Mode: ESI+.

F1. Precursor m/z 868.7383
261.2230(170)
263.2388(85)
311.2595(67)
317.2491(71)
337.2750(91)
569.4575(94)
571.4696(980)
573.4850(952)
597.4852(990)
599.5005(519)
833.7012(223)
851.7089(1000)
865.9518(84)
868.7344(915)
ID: [M+NH4]+ of TG 52:6, C55H94O6 (rule-based lipid annotation). Sum composition; the individual chains are not resolved. tR 589 s.
Fragment ions: 261.2230 C18H29O+; 263.2388 C18H31O+; 311.2595 C19H35O3+; 317.2491 C21H33O2+; 337.2750 C21H37O3+; 569.4575 C37H61O4+; 571.4696 C37H63O4+; 573.4850 C37H65O4+; 597.4852 C39H65O4+; 599.5005 C39H67O4+; 833.7012 C55H93O5+ (H2O + NH3 lost); 851.7089 C55H95O6+ (NH3 lost); 868.7344 precursor

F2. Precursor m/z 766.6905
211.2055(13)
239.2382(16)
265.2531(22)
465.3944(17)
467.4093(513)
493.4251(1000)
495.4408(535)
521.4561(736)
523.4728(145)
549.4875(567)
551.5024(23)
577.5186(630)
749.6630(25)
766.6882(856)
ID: Level 3: TG 44:1 | C47H88O6 | [M+NH4]+. tR 591 s.
Fragment ions: 467.4093 C29H55O4+; 493.4251 C31H57O4+; 495.4408 C31H59O4+; 521.4561 C33H61O4+; 523.4728 C33H63O4+; 549.4875 C35H65O4+; 577.5186 C37H69O4+; 766.6882 precursor

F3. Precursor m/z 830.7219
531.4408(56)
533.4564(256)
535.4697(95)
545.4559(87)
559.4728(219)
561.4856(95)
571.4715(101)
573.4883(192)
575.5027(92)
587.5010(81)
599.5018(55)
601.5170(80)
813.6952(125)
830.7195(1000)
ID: [M+NH4]+ of TG 49:4, C52H92O6 (rule-based lipid annotation). tR 594 s.
Fragment ions: 531.4408 C34H59O4+; 533.4564 C34H61O4+; 535.4697 C34H63O4+; 545.4559 C35H61O4+; 559.4728 C36H63O4+; 561.4856 C36H65O4+; 571.4715 C37H63O4+; 573.4883 C37H65O4+; 575.5027 C37H67O4+; 587.5010 C38H67O4+; 599.5018 C39H67O4+; 601.5170 C39H69O4+; 813.6952 C52H93O6+ (NH3 lost); 830.7195 precursor

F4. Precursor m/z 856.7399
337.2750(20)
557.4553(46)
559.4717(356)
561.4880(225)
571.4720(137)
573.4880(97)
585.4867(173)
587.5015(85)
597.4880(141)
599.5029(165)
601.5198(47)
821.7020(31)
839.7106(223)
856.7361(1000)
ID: triacylglycerol; TG 51:5; C54H94O6; [M+NH4]+. Sum composition; the individual chains are not resolved. tR 597 s.
Fragment ions: 337.2750 C21H37O3+; 557.4553 C36H61O4+; 559.4717 C36H63O4+; 561.4880 C36H65O4+; 571.4720 C37H63O4+; 573.4880 C37H65O4+; 585.4867 C38H65O4+; 587.5015 C38H67O4+; 597.4880 C39H65O4+; 599.5029 C39H67O4+; 601.5198 C39H69O4+; 821.7020 C54H93O5+ (H2O + NH3 lost); 839.7106 C54H95O6+ (NH3 lost); 856.7361 precursor

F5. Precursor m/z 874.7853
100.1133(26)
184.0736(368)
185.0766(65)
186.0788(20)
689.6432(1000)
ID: Unknown. tR 597 s.

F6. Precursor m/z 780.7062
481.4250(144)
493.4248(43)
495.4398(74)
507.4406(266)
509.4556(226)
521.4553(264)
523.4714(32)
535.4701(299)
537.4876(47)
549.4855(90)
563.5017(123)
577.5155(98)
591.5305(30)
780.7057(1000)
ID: triacylglycerol; TG 45:1; C48H90O6; [M+NH4]+. Only the total of carbons and double bonds is known. tR 599 s.
Fragment ions: 481.4250 C30H57O4+; 493.4248 C31H57O4+; 495.4398 C31H59O4+; 507.4406 C32H59O4+; 509.4556 C32H61O4+; 521.4553 C33H61O4+; 523.4714 C33H63O4+; 535.4701 C34H63O4+; 537.4876 C34H65O4+; 549.4855 C35H65O4+; 563.5017 C36H67O4+; 577.5155 C37H69O4+; 780.7057 precursor

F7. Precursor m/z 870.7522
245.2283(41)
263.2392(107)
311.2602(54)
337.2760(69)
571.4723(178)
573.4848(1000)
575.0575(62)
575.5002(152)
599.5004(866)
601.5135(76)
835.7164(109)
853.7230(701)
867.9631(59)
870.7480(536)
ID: triacylglycerol; TG 52:5; C55H96O6; [M+NH4]+. tR 599 s.
Fragment ions: 245.2283 C18H29+; 311.2602 C19H35O3+; 571.4723 C37H63O4+; 573.4848 C37H65O4+; 575.5002 C37H67O4+; 599.5004 C39H67O4+; 835.7164 C55H95O5+ (H2O + NH3 lost); 853.7230 C55H97O6+ (NH3 lost); 870.7480 precursor

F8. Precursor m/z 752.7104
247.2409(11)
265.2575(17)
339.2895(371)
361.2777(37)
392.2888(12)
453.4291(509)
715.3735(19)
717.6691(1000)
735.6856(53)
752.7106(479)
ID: DG 18:1_26:0, C47H90O5, [M+NH4]+; diacylglycerol by its class-specific fragments. tR 602 s.
Fragment ions: 339.2895 C21H39O3+; 453.4291 C29H57O3+; 735.6856 C47H91O5+ (NH3 lost); 752.7106 precursor

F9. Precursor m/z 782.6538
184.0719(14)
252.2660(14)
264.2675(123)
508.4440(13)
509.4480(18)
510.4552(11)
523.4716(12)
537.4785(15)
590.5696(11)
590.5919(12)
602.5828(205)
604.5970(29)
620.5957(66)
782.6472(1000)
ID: Lipid: HexCer 18:1;O2/22:1 (C46H87NO8, [M+H]+). Double-bond positions are not determined. tR 602 s.
Fragment ions: 264.2675 C18H34N+; 510.4552 C31H60NO4+; 523.4716 C33H63O4+; 602.5828 C44H74+•; 604.5970 C44H76+•; 620.5957 C40H78NO3+; 782.6472 precursor

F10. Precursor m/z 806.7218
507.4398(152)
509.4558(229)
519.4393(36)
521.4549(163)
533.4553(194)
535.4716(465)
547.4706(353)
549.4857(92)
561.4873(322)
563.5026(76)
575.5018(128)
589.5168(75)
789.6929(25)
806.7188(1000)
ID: Lipid: TG 47:2 (C50H92O6, [M+NH4]+). Sum composition; the individual chains are not resolved. tR 602 s.
Fragment ions: 507.4398 C32H59O4+; 509.4558 C32H61O4+; 519.4393 C33H59O4+; 521.4549 C33H61O4+; 533.4553 C34H61O4+; 535.4716 C34H63O4+; 547.4706 C35H63O4+; 549.4857 C35H65O4+; 561.4873 C36H65O4+; 563.5026 C36H67O4+; 575.5018 C37H67O4+; 589.5168 C38H69O4+; 789.6929 C50H93O6+ (NH3 lost); 806.7188 precursor

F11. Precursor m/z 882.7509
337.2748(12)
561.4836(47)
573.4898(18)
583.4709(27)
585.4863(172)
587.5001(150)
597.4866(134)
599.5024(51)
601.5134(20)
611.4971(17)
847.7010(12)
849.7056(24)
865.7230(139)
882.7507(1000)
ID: [M+NH4]+ of TG 53:6, C56H96O6 (rule-based lipid annotation). tR 603 s.
Fragment ions: 337.2748 C21H37O3+; 573.4898 C37H65O4+; 583.4709 C38H63O4+; 585.4863 C38H65O4+; 587.5001 C38H67O4+; 597.4866 C39H65O4+; 599.5024 C39H67O4+; 865.7230 C56H97O6+ (NH3 lost); 882.7507 precursor

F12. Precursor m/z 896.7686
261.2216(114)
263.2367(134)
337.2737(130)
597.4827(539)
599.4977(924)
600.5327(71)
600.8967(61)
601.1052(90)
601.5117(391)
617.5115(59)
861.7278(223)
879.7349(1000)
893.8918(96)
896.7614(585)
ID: Level 4: C57H102NO6+. tR 605 s.
Fragment ions: 261.2216 C18H29O+; 263.2367 C18H31O+; 337.2737 C21H37O3+; 617.5115 C39H69O5+; 861.7278 C57H97O5+ (H2O + NH3 lost); 896.7614 precursor

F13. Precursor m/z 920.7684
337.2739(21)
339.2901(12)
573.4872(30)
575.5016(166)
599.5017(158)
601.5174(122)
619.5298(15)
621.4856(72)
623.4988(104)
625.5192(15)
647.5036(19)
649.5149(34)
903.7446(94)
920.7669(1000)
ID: Lipid: TG 56:8 (C59H98O6, [M+NH4]+). Sum composition; the individual chains are not resolved. tR 605 s.
Fragment ions: 337.2739 C21H37O3+; 339.2901 C21H39O3+; 573.4872 C37H65O4+; 575.5016 C37H67O4+; 599.5017 C39H67O4+; 601.5174 C39H69O4+; 619.5298 C39H71O5+; 621.4856 C41H65O4+; 625.5192 C41H69O4+; 647.5036 C43H67O4+; 903.7446 C59H99O6+ (NH3 lost); 920.7669 precursor

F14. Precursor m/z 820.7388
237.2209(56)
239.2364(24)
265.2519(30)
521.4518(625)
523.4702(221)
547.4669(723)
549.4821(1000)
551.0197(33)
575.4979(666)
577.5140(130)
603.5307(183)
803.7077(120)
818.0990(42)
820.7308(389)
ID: triacylglycerol; TG 48:2; C51H94O6; [M+NH4]+. tR 607 s.
Fragment ions: 237.2209 C16H29O+; 523.4702 C33H63O4+; 803.7077 C51H95O6+ (NH3 lost); 820.7308 precursor

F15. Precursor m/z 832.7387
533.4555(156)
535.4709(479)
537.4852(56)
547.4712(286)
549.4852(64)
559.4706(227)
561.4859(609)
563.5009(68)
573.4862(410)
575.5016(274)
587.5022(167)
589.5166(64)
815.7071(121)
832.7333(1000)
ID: Lipid: TG 49:3 (C52H94O6, [M+NH4]+). Only the total of carbons and double bonds is known. tR 607 s.
Fragment ions: 533.4555 C34H61O4+; 535.4709 C34H63O4+; 537.4852 C34H65O4+; 547.4712 C35H63O4+; 549.4852 C35H65O4+; 559.4706 C36H63O4+; 561.4859 C36H65O4+; 563.5009 C36H67O4+; 573.4862 C37H65O4+; 575.5016 C37H67O4+; 587.5022 C38H67O4+; 589.5166 C38H69O4+; 832.7333 precursor

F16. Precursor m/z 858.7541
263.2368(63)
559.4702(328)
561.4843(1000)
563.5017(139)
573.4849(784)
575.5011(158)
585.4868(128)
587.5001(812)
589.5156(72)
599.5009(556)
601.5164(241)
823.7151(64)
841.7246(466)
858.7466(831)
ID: triacylglycerol; TG 51:4; C54H96O6; [M+NH4]+. Sum composition; the individual chains are not resolved. tR 607 s.
Fragment ions: 263.2368 C18H31O+; 559.4702 C36H63O4+; 561.4843 C36H65O4+; 563.5017 C36H67O4+; 573.4849 C37H65O4+; 575.5011 C37H67O4+; 585.4868 C38H65O4+; 587.5001 C38H67O4+; 589.5156 C38H69O4+; 599.5009 C39H67O4+; 601.5164 C39H69O4+; 823.7151 C54H95O5+ (H2O + NH3 lost); 841.7246 C54H97O6+ (NH3 lost); 858.7466 precursor

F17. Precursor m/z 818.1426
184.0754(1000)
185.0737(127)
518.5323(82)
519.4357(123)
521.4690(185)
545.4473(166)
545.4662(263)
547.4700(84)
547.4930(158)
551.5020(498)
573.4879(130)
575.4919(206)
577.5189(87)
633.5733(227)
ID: Unassigned. tR 609 s.

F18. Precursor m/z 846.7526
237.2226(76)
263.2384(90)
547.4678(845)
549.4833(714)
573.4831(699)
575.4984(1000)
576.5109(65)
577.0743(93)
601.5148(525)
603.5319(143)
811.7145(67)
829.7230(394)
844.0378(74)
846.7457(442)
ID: [M+NH4]+ of TG 50:3, C53H96O6 (rule-based lipid annotation). tR 609 s.
Fragment ions: 237.2226 C16H29O+; 263.2384 C18H31O+; 603.5319 C39H71O4+; 811.7145 C53H95O5+ (H2O + NH3 lost); 829.7230 C53H97O6+ (NH3 lost); 846.7457 precursor

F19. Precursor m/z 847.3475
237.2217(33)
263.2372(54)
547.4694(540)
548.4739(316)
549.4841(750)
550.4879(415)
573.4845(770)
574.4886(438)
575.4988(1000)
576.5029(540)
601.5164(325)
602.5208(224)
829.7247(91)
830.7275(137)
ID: Not annotated. tR 612 s.

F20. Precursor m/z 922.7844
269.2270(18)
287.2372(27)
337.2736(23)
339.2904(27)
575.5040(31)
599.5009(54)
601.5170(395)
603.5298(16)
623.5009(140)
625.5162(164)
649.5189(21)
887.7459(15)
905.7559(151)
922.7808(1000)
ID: [M+NH4]+ of TG 56:7, C59H100O6 (rule-based lipid annotation). tR 613 s.
Fragment ions: 269.2270 C20H29+; 287.2372 C20H31O+; 337.2736 C21H37O3+; 339.2904 C21H39O3+; 575.5040 C37H67O4+; 599.5009 C39H67O4+; 601.5170 C39H69O4+; 623.5009 C41H67O4+; 625.5162 C41H69O4+; 649.5189 C43H69O4+; 905.7559 C59H101O6+ (NH3 lost); 922.7808 precursor

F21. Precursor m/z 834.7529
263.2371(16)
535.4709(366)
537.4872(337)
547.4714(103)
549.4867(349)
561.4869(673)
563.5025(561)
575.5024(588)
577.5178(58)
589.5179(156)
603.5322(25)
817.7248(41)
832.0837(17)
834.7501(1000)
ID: triacylglycerol; TG 49:2; C52H96O6; [M+NH4]+. Sum composition; the individual chains are not resolved. tR 617 s.
Fragment ions: 535.4709 C34H63O4+; 537.4872 C34H65O4+; 547.4714 C35H63O4+; 549.4867 C35H65O4+; 561.4869 C36H65O4+; 563.5025 C36H67O4+; 575.5024 C37H67O4+; 577.5178 C37H69O4+; 589.5179 C38H69O4+; 817.7248 C52H97O6+ (NH3 lost); 834.7501 precursor

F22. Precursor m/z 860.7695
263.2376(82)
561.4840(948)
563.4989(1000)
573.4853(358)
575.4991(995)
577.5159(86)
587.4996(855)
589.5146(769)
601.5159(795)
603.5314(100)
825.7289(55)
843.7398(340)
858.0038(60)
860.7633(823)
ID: [M+NH4]+ of TG 51:3, C54H98O6 (rule-based lipid annotation). Only the total of carbons and double bonds is known. tR 619 s.
Fragment ions: 263.2376 C18H31O+; 573.4853 C37H65O4+; 577.5159 C37H69O4+; 601.5159 C39H69O4+; 603.5314 C39H71O4+; 825.7289 C54H97O5+ (H2O + NH3 lost); 843.7398 C54H99O6+ (NH3 lost); 860.7633 precursor

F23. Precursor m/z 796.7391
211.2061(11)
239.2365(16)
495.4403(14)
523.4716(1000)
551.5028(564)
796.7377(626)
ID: Level 3: TG 46:0 | C49H94O6 | [M+NH4]+. Sum composition; the individual chains are not resolved. tR 622 s.
Fragment ions: 523.4716 C33H63O4+; 551.5028 C35H67O4+; 796.7377 precursor

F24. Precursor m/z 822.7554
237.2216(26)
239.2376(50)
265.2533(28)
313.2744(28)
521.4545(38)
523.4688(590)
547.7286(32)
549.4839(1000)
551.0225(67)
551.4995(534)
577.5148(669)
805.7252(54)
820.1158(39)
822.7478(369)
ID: Lipid: TG 48:1 (C51H96O6, [M+NH4]+). Sum composition; the individual chains are not resolved. tR 622 s.
Fragment ions: 239.2376 C16H31O+; 805.7252 C51H97O6+ (NH3 lost); 822.7478 precursor

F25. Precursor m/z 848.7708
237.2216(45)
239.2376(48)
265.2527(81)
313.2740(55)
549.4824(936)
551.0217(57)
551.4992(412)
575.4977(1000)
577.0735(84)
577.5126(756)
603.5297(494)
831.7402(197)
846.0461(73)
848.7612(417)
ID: Level 3: TG 50:2 | C53H98O6 | [M+NH4]+. tR 622 s.
Fragment ions: 237.2216 C16H29O+; 239.2376 C16H31O+; 265.2527 C18H33O+; 313.2740 C19H37O3+; 831.7402 C53H99O6+ (NH3 lost); 848.7612 precursor

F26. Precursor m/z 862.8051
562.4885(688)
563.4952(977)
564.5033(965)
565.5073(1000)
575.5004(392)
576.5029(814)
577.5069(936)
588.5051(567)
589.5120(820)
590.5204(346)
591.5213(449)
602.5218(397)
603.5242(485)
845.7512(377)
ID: Unknown. tR 622 s.

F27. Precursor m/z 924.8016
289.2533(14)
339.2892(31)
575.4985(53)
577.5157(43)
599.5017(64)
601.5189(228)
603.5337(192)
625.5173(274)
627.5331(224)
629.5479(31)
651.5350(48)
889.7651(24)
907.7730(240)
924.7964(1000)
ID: Level 3: TG 56:6 | C59H102O6 | [M+NH4]+. Sum composition; the individual chains are not resolved. tR 623 s.
Fragment ions: 289.2533 C20H33O+; 339.2892 C21H39O3+; 577.5157 C37H69O4+; 599.5017 C39H67O4+; 601.5189 C39H69O4+; 603.5337 C39H71O4+; 625.5173 C41H69O4+; 627.5331 C41H71O4+; 629.5479 C41H73O4+; 651.5350 C43H71O4+; 889.7651 C59H101O5+ (H2O + NH3 lost); 907.7730 C59H103O6+ (NH3 lost); 924.7964 precursor

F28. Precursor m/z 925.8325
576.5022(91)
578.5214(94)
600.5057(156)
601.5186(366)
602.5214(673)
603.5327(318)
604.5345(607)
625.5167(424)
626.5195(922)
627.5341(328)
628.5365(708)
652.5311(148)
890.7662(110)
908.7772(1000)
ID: No confident match or formula. tR 623 s.

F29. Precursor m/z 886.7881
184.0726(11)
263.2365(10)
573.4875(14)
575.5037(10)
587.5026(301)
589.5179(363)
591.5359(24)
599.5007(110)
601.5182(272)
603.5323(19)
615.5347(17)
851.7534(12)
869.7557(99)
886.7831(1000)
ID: triacylglycerol; TG 53:4; C56H100O6; [M+NH4]+. tR 625 s.
Fragment ions: 587.5026 C38H67O4+; 589.5179 C38H69O4+; 591.5359 C38H71O4+; 599.5007 C39H67O4+; 601.5182 C39H69O4+; 603.5323 C39H71O4+; 615.5347 C40H71O4+; 869.7557 C56H101O6+ (NH3 lost); 886.7831 precursor

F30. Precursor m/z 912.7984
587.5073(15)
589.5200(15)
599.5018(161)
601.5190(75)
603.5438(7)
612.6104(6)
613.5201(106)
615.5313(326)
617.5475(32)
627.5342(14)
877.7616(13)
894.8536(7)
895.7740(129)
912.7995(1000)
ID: [M+NH4]+ of TG 55:5, C58H102O6 (rule-based lipid annotation). Sum composition; the individual chains are not resolved. tR 625 s.
Fragment ions: 587.5073 C38H67O4+; 589.5200 C38H69O4+; 599.5018 C39H67O4+; 601.5190 C39H69O4+; 613.5201 C40H69O4+; 615.5313 C40H71O4+; 617.5475 C40H73O4+; 627.5342 C41H71O4+; 877.7616 C58H101O5+ (H2O + NH3 lost); 895.7740 C58H103O6+ (NH3 lost); 912.7995 precursor

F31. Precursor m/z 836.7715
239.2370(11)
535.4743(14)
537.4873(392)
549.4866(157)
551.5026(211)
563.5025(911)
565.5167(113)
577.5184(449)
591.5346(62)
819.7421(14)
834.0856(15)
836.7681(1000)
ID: [M+NH4]+ of TG 49:1, C52H98O6 (rule-based lipid annotation). tR 632 s.
Fragment ions: 537.4873 C34H65O4+; 549.4866 C35H65O4+; 551.5026 C35H67O4+; 563.5025 C36H67O4+; 565.5167 C36H69O4+; 577.5184 C37H69O4+; 591.5346 C38H71O4+; 836.7681 precursor

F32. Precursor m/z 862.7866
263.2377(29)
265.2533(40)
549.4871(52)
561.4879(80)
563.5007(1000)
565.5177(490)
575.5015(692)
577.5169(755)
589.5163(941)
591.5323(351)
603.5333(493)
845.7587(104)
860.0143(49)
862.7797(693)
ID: triacylglycerol; TG 51:2; C54H100O6; [M+NH4]+. Only the total of carbons and double bonds is known. tR 632 s.
Fragment ions: 265.2533 C18H33O+; 549.4871 C35H65O4+; 561.4879 C36H65O4+; 563.5007 C36H67O4+; 565.5177 C36H69O4+; 575.5015 C37H67O4+; 577.5169 C37H69O4+; 589.5163 C38H69O4+; 591.5323 C38H71O4+; 603.5333 C39H71O4+; 845.7587 C54H101O6+ (NH3 lost); 862.7797 precursor

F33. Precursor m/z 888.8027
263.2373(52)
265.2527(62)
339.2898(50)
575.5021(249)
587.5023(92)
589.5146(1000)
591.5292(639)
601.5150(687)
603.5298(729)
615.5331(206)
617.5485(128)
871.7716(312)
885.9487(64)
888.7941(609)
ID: Level 3: TG 53:3 | C56H102O6 | [M+NH4]+. tR 633 s.
Fragment ions: 263.2373 C18H31O+; 265.2527 C18H33O+; 339.2898 C21H39O3+; 575.5021 C37H67O4+; 587.5023 C38H67O4+; 615.5331 C40H71O4+; 617.5485 C40H73O4+; 871.7716 C56H103O6+ (NH3 lost); 888.7941 precursor

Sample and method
Species: Mus musculus
Study design: Male mice of three strains (BKS, BL6, BTBR) with wild-type or db/+ or ob/+ genotypes were fed a control diet or a 54% lard high-fat diet for about 32 weeks. Lipidomics of sciatic nerve was used to find lipid changes linked to diet-induced peripheral neuropathy.
Treatment: high-fat diet (54% kcal lard)
Material: sciatic nerve
Method: QTOF positive mode
Genotype: wild type
Time: 36 weeks of age
Strain: BTBR
Title: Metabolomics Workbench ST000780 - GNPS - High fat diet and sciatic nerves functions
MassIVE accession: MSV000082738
